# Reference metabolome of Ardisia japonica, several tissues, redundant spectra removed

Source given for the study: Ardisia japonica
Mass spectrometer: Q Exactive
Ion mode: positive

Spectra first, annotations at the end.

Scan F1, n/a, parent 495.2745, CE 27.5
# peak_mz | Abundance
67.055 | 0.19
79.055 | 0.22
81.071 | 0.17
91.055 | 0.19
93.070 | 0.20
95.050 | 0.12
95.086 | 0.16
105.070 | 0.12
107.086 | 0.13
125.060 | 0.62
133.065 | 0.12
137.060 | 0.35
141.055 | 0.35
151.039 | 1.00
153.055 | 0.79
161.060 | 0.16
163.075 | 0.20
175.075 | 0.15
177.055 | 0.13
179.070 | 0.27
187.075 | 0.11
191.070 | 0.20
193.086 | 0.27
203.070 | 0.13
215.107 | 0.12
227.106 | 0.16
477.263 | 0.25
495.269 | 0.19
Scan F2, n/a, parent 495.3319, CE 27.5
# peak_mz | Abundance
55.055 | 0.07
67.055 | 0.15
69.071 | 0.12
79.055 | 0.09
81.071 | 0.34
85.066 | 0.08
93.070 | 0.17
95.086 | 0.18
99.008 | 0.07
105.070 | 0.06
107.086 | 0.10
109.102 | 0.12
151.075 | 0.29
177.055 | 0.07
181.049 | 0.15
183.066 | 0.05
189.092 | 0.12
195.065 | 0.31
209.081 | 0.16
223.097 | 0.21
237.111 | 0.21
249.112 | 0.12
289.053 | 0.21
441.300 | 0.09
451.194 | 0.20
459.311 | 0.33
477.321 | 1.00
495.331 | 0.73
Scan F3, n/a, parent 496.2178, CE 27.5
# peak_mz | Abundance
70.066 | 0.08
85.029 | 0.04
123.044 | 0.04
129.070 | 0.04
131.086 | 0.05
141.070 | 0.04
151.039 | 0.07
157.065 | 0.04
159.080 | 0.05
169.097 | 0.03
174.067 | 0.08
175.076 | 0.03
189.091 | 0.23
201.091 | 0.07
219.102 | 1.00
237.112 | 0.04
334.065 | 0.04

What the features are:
F1 (495.2745): Ion formula probably C30H39O6+.
Annotated peaks: m/z 495.269 C30H39O6+ (precursor); m/z 477.263 C30H37O5+ (H2O lost); m/z 227.106 C15H15O2+; m/z 215.107 C14H15O2+; m/z 203.070 C12H11O3+; m/z 193.086 C11H13O3+; m/z 191.070 C11H11O3+; m/z 187.075 C12H11O2+; m/z 179.070 C10H11O3+; m/z 177.055 C10H9O3+; m/z 175.075 C11H11O2+; m/z 163.075 C10H11O2+; m/z 161.060 C10H9O2+; m/z 153.055 C8H9O3+; m/z 151.039 C8H7O3+; m/z 141.055 C7H9O3+; m/z 137.060 C8H9O2+; m/z 133.065 C9H9O+; m/z 125.060 C7H9O2+; m/z 107.086 C8H11+; m/z 105.070 C8H9+; m/z 95.086 C7H11+; m/z 95.050 C6H7O+; m/z 93.070 C7H9+; m/z 91.055 C7H7+; m/z 81.071 C6H9+; m/z 79.055 C6H7+; m/z 67.055 C5H7+
F2 (495.3319): Ion formula C28H47O7+; adduct and structure open.
Annotated peaks: m/z 495.331 C28H47O7+ (precursor); m/z 477.321 C28H45O6+ (H2O lost); m/z 459.311 C28H43O5+ (2 H2O lost); m/z 441.300 C28H41O4+ (3 H2O lost); m/z 249.112 C14H17O4+; m/z 223.097 C12H15O4+; m/z 209.081 C11H13O4+; m/z 195.065 C10H11O4+; m/z 189.092 C12H13O2+; m/z 183.066 C9H11O4+; m/z 181.049 C9H9O4+; m/z 177.055 C10H9O3+; m/z 151.075 C9H11O2+; m/z 109.102 C8H13+; m/z 107.086 C8H11+; m/z 105.070 C8H9+; m/z 99.008 C4H3O3+; m/z 95.086 C7H11+; m/z 93.070 C7H9+; m/z 85.066 C5H9O+; m/z 81.071 C6H9+; m/z 79.055 C6H7+; m/z 69.071 C5H9+; m/z 67.055 C5H7+; m/z 55.055 C4H7+
F3 (496.2178): C24H34NO10+; most likely C24H30O10 as [M+NH4]+. No structure assigned.
Annotated peaks: m/z 219.102 C13H15O3+; m/z 201.091 C13H13O2+; m/z 189.091 C12H13O2+; m/z 159.080 C11H11O+; m/z 151.039 C8H7O3+; m/z 141.070 C11H9+; m/z 131.086 C10H11+; m/z 129.070 C10H9+
Candidates for C24H30O10 [M+NH4]+, with the chance of each: COc1cc2c(cc1O)C(c1ccc(O)c(O)c1)C(COC1OCC(O)C(O)C1O)C(CO)C2 (in silico) (0.09); COc1cc2c(cc1O)C(c1ccc(O)c(O)c1)C(COC1OC(CO)C(O)C1O)C(CO)C2 (in silico) (0.03); something else (0.88)
